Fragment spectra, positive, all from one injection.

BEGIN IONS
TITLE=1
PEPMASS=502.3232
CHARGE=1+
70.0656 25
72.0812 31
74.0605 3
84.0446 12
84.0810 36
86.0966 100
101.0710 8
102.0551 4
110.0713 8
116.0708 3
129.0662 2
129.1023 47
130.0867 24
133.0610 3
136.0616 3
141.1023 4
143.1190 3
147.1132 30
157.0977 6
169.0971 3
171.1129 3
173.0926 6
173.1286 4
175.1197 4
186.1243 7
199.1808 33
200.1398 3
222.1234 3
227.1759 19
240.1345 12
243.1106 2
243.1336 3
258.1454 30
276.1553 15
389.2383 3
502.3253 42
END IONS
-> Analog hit: isoleucylisoleucyllysine | CCC(C)C(N)C(=O)NC(C(=O)NC(CCCCN)C(=O)O)C(C)CC | [M+H]+ | delta +129.0426 | +C5H7NO3. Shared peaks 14, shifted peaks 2. Formula C23H43N5O7, [M+H]+. Treat the relationship as a lead only. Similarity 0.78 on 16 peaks. It comes off at 0.5 min.
Peak formulas, by exact mass: 70.0656 = C4H8N+ | 72.0812 = C4H10N+ | 74.0605 = C3H8NO+ | 84.0446 = C4H6NO+ | 84.0810 = C5H10N+ | 86.0966 = C5H12N+ | 102.0551 = C4H8NO2+ | 110.0713 = C5H8N3+ | 116.0708 = C5H10NO2+ | 129.1023 = C6H13N2O+ | 130.0867 = C6H12NO2+ | 147.1132 = C6H15N2O2+ | 199.1808 = C11H23N2O+ | 227.1759 = C12H23N2O2+ | 258.1454 = C11H20N3O4+ | 276.1553 = C11H22N3O5+ | 389.2383 = C17H33N4O6+ (C6H11NO lost) | 502.3253 = C23H44N5O7+ (precursor)

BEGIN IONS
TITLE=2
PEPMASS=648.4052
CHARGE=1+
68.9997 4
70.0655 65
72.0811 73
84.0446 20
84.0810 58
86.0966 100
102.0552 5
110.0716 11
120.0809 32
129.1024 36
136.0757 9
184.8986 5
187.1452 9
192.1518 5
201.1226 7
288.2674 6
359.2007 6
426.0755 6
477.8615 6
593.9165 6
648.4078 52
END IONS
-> C30H55N7NaO7+; most likely C30H55N7O7 as [M+Na]+. No structure assigned. Likely class: Carboxylic acids and derivatives. Another ion of the same compound would help confirm this. Estimated probability 0.91. It comes off at 3.8 min.
Peak formulas, by exact mass: 70.0655 = C4H8N+ | 72.0811 = C4H10N+ | 84.0446 = C4H6NO+ | 84.0810 = C5H10N+ | 86.0966 = C5H12N+ | 102.0552 = C4H8NO2+ | 110.0716 = C5H8N3+ | 120.0809 = C8H10N+ | 129.1024 = C6H13N2O+ | 136.0757 = C8H10NO+ | 288.2674 = C18H35NNa+ | 359.2007 = C12H28N6NaO5+ | 648.4078 = C30H55N7NaO7+ (precursor)

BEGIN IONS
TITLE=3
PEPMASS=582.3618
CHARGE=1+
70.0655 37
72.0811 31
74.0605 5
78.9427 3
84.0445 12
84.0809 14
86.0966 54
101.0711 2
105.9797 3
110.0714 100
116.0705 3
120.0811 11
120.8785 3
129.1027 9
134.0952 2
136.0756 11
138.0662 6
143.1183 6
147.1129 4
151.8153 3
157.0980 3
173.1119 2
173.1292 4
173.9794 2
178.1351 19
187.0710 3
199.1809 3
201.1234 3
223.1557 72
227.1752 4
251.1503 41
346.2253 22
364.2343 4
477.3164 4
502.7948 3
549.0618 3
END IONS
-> C27H48N7O7+; most likely C27H47N7O7 as [M+H]+. No structure assigned. Estimated probability 0.96. It comes off at 2.5 min.
Peak formulas, by exact mass: 70.0655 = C4H8N+ | 72.0811 = C4H10N+ | 74.0605 = C3H8NO+ | 84.0445 = C4H6NO+ | 84.0809 = C5H10N+ | 86.0966 = C5H12N+ | 110.0714 = C5H8N3+ | 120.0811 = C8H10N+ | 129.1027 = C6H13N2O+ | 136.0756 = C8H10NO+ | 138.0662 = C6H8N3O+ | 143.1183 = C7H15N2O+ | 178.1351 = C12H18O+• | 223.1557 = C11H19N4O+

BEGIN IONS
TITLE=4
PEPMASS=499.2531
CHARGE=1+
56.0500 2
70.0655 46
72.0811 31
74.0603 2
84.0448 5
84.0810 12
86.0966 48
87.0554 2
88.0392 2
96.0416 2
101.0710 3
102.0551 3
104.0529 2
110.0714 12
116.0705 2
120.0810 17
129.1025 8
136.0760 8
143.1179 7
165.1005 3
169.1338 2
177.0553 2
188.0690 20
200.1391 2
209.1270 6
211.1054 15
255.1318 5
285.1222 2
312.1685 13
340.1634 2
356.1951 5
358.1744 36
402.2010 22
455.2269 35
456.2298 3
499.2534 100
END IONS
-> C24H36N4NaO6+; most likely C24H36N4O6 as [M+Na]+. No structure assigned. Estimated probability 0.92. It comes off at 3.0 min.
Peak formulas, by exact mass: 56.0500 = C3H6N+ | 70.0655 = C4H8N+ | 72.0811 = C4H10N+ | 74.0603 = C3H8NO+ | 84.0448 = C4H6NO+ | 84.0810 = C5H10N+ | 86.0966 = C5H12N+ | 87.0554 = C3H7N2O+ | 96.0416 = C3H7NNaO+ | 101.0710 = C4H9N2O+ | 102.0551 = C4H8NO2+ | 110.0714 = C5H8N3+ | 116.0705 = C5H10NO2+ | 120.0810 = C8H10N+ | 129.1025 = C6H13N2O+ | 136.0760 = C8H10NO+ | 143.1179 = C7H15N2O+ | 165.1005 = C7H14N2NaO+ | 177.0553 = C10H9O3+ | 188.0690 = C9H11NNaO2+ | 200.1391 = C9H18N3O2+ | 209.1270 = C9H18N2NaO2+ | 211.1054 = C8H16N2NaO3+ | 255.1318 = C10H20N2NaO4+ | 285.1222 = C14H18N2NaO3+ | 312.1685 = C16H23N3NaO2+ (C8H13NO4 lost) | 356.1951 = C18H27N3NaO3+ (C6H9NO3 lost) | 358.1744 = C17H25N3NaO4+ (C7H11NO2 lost) | 455.2269 = C22H32N4NaO5+ (C2H4O lost) | 499.2534 = C24H36N4NaO6+ (precursor)
Chance of each structure for C24H36N4O6 [M+Na]+: CCC(C)C(N)C(=O)NC(C(=O)NC(Cc1ccccc1)C(=O)N1CCCC1C(=O)O)C(C)O (in silico) 0.10 | CCC(C)C(NC(=O)C(N)C(C)O)C(=O)NC(Cc1ccccc1)C(=O)N1CCCC1C(=O)O (in silico) 0.04 | other 0.86

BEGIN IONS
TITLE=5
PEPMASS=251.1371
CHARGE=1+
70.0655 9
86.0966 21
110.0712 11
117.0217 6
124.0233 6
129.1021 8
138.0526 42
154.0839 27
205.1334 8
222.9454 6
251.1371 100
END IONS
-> C11H20N2NaO3+; most likely C11H20N2O3 as [M+Na]+. No structure assigned. Likely class: Carboxylic acids and derivatives. Estimated probability 0.92. It comes off at 0.8 min.
Peak formulas, by exact mass: 70.0655 = C4H8N+ (C7H12NNaO3 lost) | 86.0966 = C5H12N+ (C6H8NNaO3 lost) | 129.1021 = C6H13N2O+ (C5H7NaO2 lost) | 138.0526 = C5H9NNaO2+ (C6H11NO lost) | 154.0839 = C6H13NNaO2+ (C5H7NO lost) | 251.1371 = C11H20N2NaO3+ (precursor)
Chance of each structure for C11H20N2O3 [M+Na]+: Leucylproline, CC(C)CC(N)C(=O)N1CCCC1C(=O)O 0.14 | H-Ile-Pro-OH, CCC(C)C(N)C(=O)N1CCCC1C(=O)O 0.08 | Pro-ile, CCC(C)C(NC(=O)C1CCCN1)C(=O)O 0.06 | other 0.72

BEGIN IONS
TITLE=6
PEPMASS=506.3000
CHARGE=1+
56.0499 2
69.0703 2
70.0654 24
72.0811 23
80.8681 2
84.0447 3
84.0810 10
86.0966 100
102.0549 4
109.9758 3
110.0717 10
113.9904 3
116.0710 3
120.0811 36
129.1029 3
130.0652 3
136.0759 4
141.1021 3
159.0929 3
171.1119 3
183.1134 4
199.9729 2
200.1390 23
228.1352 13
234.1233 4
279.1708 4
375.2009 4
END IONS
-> C25H40N5O6+; most likely C25H39N5O6 as [M+H]+. No structure assigned. Estimated probability 0.90. It comes off at 3.4 min.
Peak formulas, by exact mass: 70.0654 = C4H8N+ | 72.0811 = C4H10N+ | 84.0810 = C5H10N+ | 86.0966 = C5H12N+ | 102.0549 = C4H8NO2+ | 110.0717 = C5H8N3+ | 120.0811 = C8H10N+ | 183.1134 = C9H15N2O2+ | 200.1390 = C9H18N3O2+ | 228.1352 = C10H18N3O3+ | 279.1708 = C15H23N2O3+

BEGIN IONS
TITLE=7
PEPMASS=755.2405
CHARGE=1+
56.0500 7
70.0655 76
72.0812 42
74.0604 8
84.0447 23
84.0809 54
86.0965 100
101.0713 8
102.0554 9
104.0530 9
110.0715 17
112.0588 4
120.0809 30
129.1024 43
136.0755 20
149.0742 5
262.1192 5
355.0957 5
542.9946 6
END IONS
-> The ion is best explained as C25H48N4O18PS+. It comes off at 4.1 min.
Peak formulas, by exact mass: 56.0500 = C3H6N+ | 70.0655 = C4H8N+ | 72.0812 = C4H10N+ | 74.0604 = C3H8NO+ | 84.0447 = C4H6NO+ | 84.0809 = C5H10N+ | 86.0965 = C5H12N+ | 101.0713 = C4H9N2O+ | 102.0554 = C4H8NO2+ | 104.0530 = C4H10NS+ | 110.0715 = C5H8N3+ | 120.0809 = C8H10N+ | 129.1024 = C6H13N2O+ | 136.0755 = C8H10NO+ | 149.0742 = C5H13N2OS+ | 262.1192 = C13H16N3O3+ | 542.9946 = C10H16N4O18PS+

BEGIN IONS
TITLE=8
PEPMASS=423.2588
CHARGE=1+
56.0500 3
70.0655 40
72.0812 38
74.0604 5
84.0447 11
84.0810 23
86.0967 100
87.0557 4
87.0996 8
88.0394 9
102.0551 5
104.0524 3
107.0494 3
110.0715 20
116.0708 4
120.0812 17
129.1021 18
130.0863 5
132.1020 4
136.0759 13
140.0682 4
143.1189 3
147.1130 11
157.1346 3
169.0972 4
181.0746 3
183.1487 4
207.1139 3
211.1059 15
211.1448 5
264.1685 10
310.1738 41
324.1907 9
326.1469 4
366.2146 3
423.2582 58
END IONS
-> C19H36N4NaO5+; most likely C19H36N4O5 as [M+Na]+. No structure assigned. Likely class: Polypeptides. Estimated probability 0.94. It comes off at 2.7 min.
Peak formulas, by exact mass: 70.0655 = C4H8N+ | 72.0812 = C4H10N+ | 74.0604 = C3H8NO+ | 84.0447 = C4H6NO+ | 84.0810 = C5H10N+ | 86.0967 = C5H12N+ | 88.0394 = C3H6NO2+ | 102.0551 = C4H8NO2+ | 110.0715 = C5H8N3+ | 116.0708 = C5H10NO2+ | 120.0812 = C8H10N+ | 129.1021 = C6H13N2O+ | 130.0863 = C6H12NO2+ | 136.0759 = C8H10NO+ | 140.0682 = C5H11NNaO2+ | 147.1130 = C6H15N2O2+ | 211.1059 = C8H16N2NaO3+ | 211.1448 = C11H19N2O2+ | 264.1685 = C12H23N3NaO2+ (C7H13NO3 lost) | 310.1738 = C13H25N3NaO4+ (C6H11NO lost) | 423.2582 = C19H36N4NaO5+ (precursor)

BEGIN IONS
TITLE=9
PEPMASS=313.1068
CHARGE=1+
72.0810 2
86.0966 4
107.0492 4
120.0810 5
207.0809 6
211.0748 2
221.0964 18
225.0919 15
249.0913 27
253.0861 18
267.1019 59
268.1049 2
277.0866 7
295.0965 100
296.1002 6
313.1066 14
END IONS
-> C18H17O5+; most likely C18H16O5 as [M+H]+. No structure assigned. Estimated probability 0.90. It comes off at 3.3 min.
Peak formulas, by exact mass: 107.0492 = C7H7O+ | 207.0809 = C15H11O+ (C3H6O4 lost) | 221.0964 = C16H13O+ (C2H4O4 lost) | 225.0919 = C15H13O2+ (C3H4O3 lost) | 249.0913 = C17H13O2+ (CH2O2 + H2O lost) | 253.0861 = C16H13O3+ (C2H4O2 lost) | 267.1019 = C17H15O3+ (CH2O2 lost) | 277.0866 = C18H13O3+ (2 H2O lost) | 295.0965 = C18H15O4+ (H2O lost) | 313.1066 = C18H17O5+ (precursor)

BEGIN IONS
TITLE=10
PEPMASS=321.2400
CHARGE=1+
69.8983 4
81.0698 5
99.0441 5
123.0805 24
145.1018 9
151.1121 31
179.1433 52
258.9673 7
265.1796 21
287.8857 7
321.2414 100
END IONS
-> Composition C18H34NaO3+; not identified further. Another ion of the same compound would help confirm this. Estimated probability 0.98. It comes off at 6.3 min.
Peak formulas, by exact mass: 81.0698 = C6H9+ | 99.0441 = C5H7O2+ | 123.0805 = C8H11O+ (C10H23NaO2 lost) | 145.1018 = C11H13+ (C7H21NaO3 lost) | 151.1121 = C10H15O+ (C8H19NaO2 lost) | 179.1433 = C12H19O+ (C6H15NaO2 lost) | 321.2414 = C18H34NaO3+ (precursor)

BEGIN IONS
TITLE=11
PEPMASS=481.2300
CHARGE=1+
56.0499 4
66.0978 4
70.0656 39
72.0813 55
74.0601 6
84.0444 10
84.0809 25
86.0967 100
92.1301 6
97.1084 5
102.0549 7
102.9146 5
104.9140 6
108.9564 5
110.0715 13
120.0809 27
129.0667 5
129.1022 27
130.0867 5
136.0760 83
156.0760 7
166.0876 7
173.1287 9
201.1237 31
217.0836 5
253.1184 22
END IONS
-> Composition C22H33N4O8+; not identified further. Likely class: Polypeptides. Estimated probability 0.92. It comes off at 2.1 min.
Peak formulas, by exact mass: 56.0499 = C3H6N+ | 70.0656 = C4H8N+ | 72.0813 = C4H10N+ | 74.0601 = C3H8NO+ | 84.0444 = C4H6NO+ | 84.0809 = C5H10N+ | 86.0967 = C5H12N+ | 102.0549 = C4H8NO2+ | 110.0715 = C5H8N3+ | 120.0809 = C8H10N+ | 129.0667 = C5H9N2O2+ | 129.1022 = C6H13N2O+ | 130.0867 = C6H12NO2+ | 136.0760 = C8H10NO+ | 156.0760 = C6H10N3O2+ | 173.1287 = C8H17N2O2+ | 201.1237 = C9H17N2O3+ | 253.1184 = C12H17N2O4+

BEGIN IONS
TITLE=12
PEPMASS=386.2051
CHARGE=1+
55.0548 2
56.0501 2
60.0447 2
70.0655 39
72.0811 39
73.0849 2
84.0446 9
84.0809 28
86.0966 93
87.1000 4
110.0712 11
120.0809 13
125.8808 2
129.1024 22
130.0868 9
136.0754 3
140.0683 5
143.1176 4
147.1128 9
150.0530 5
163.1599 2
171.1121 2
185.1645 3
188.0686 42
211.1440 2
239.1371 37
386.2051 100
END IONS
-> C19H29N3NaO4+; most likely C19H29N3O4 as [M+Na]+. No structure assigned. Estimated probability 0.90. It comes off at 2.7 min.
Peak formulas, by exact mass: 70.0655 = C4H8N+ | 72.0811 = C4H10N+ | 84.0446 = C4H6NO+ | 84.0809 = C5H10N+ | 86.0966 = C5H12N+ | 110.0712 = C5H8N3+ | 120.0809 = C8H10N+ | 129.1024 = C6H13N2O+ | 130.0868 = C6H12NO2+ | 140.0683 = C5H11NNaO2+ | 143.1176 = C7H15N2O+ | 147.1128 = C6H15N2O2+ | 150.0530 = C6H9NNaO2+ | 188.0686 = C9H11NNaO2+ (C10H18N2O2 lost) | 239.1371 = C10H20N2NaO3+ (C9H9NO lost) | 386.2051 = C19H29N3NaO4+ (precursor)
Chance of each structure for C19H29N3O4 [M+Na]+: Val-Val-Phe, CC(C)C(N)C(=O)NC(C(=O)NC(Cc1ccccc1)C(=O)O)C(C)C 0.48 | other 0.52

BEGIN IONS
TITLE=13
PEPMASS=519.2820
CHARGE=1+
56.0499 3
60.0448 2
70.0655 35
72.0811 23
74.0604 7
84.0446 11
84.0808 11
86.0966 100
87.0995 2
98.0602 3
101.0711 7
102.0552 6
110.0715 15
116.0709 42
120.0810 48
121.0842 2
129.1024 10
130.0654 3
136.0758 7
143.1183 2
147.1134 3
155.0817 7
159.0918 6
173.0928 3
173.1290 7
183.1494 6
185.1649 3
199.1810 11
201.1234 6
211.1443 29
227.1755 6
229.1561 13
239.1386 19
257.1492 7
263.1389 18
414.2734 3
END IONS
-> Composition C26H39N4O7+; not identified further. Likely class: Carboxylic acids and derivatives. Estimated probability 0.97. It comes off at 3.0 min.
Peak formulas, by exact mass: 70.0655 = C4H8N+ | 72.0811 = C4H10N+ | 74.0604 = C3H8NO+ | 84.0446 = C4H6NO+ | 84.0808 = C5H10N+ | 86.0966 = C5H12N+ | 101.0711 = C4H9N2O+ | 102.0552 = C4H8NO2+ | 110.0715 = C5H8N3+ | 116.0709 = C5H10NO2+ | 120.0810 = C8H10N+ | 129.1024 = C6H13N2O+ | 136.0758 = C8H10NO+ | 155.0817 = C7H11N2O2+ | 159.0918 = C10H11N2+ | 173.1290 = C8H17N2O2+ | 183.1494 = C10H19N2O+ | 199.1810 = C11H23N2O+ | 201.1234 = C9H17N2O3+ | 211.1443 = C11H19N2O2+ | 227.1755 = C12H23N2O2+ | 239.1386 = C12H19N2O3+ | 257.1492 = C12H21N2O4+ | 263.1389 = C14H19N2O3+

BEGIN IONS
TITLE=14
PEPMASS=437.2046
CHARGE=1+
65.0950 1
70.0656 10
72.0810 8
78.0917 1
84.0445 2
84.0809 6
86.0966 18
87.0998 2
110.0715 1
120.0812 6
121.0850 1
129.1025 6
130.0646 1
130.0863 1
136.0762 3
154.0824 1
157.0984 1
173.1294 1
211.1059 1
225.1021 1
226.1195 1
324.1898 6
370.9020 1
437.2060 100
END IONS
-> C23H30N2NaO5+; most likely C23H30N2O5 as [M+Na]+. No structure assigned. Likely class: Phenols. Another ion of the same compound would help confirm this. Estimated probability 0.93. It comes off at 3.2 min.
Peak formulas, by exact mass: 70.0656 = C4H8N+ | 72.0810 = C4H10N+ | 84.0445 = C4H6NO+ | 84.0809 = C5H10N+ | 86.0966 = C5H12N+ | 120.0812 = C8H10N+ | 129.1025 = C6H13N2O+ | 130.0646 = C9H8N+ | 130.0863 = C6H12NO2+ | 136.0762 = C8H10NO+ | 211.1059 = C8H16N2NaO3+ | 225.1021 = C14H13N2O+ | 226.1195 = C13H17NNaO+ | 437.2060 = C23H30N2NaO5+ (precursor)

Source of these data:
Organism: Mus musculus
MS platform: Q Exactive
Preparation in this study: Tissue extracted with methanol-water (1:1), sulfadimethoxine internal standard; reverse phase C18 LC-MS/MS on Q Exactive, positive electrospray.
Extract: methanol-water (1:1)
Method: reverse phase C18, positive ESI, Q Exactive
Material: caecum
Project: ABX 3D Mouse Plates 1-16
Keywords: 3DMouse
MassIVE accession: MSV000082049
